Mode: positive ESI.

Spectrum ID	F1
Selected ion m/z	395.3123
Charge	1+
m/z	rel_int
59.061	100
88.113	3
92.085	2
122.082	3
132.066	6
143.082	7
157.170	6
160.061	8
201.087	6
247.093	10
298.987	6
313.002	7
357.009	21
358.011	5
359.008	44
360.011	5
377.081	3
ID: The ion is C19H43N2O6+. Another ion of the same compound would help confirm this. Confidence 0.96. tR 40 s.

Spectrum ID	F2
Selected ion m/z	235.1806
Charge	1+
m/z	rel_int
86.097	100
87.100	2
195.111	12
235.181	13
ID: C14H23N2O+; most likely C14H22N2O as [M+H]+. No structure assigned. Confidence 0.98. tR 47 s.

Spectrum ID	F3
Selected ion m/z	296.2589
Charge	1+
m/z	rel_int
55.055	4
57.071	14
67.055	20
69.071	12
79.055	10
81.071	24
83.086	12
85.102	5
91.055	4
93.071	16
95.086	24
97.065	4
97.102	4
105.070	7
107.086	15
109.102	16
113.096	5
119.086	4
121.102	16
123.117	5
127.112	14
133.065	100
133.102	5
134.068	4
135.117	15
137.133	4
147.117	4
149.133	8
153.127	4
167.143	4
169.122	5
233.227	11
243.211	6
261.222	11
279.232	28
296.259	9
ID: Peaks explained: 279.232 C18H31O2+, 133.065 C9H9O+. The ion is C18H34NO2+. Confidence 1.00. tR 56 s.

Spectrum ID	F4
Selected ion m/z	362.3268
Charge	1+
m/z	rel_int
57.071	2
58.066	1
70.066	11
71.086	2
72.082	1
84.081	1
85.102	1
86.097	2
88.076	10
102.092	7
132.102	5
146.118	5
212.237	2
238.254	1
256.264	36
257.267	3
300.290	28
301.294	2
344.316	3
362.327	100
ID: Main product ions: 300.290 C18H38NO2+, 256.264 C16H34NO+, 132.102 C6H14NO2+, 102.092 C5H12NO+, 88.076 C4H10NO+, 70.066 C4H8N+. The ion is C20H44NO4+. Confidence 1.00. tR 58 s.

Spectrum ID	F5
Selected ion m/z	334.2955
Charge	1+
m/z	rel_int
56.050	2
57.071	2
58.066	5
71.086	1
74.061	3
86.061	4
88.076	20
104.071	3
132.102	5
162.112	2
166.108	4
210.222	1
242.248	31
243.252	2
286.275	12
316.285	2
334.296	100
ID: The ion is C18H40NO4+. Confidence 0.99. tR 62 s.

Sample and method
Organism or sample type: Homo sapiens
Extract: chloroform/methanol (2:1)
Material: plasma
Method: positive mode (ESI+)
Dataset: Metabolic detection of malignant brain gliomas through lipidomic analysis
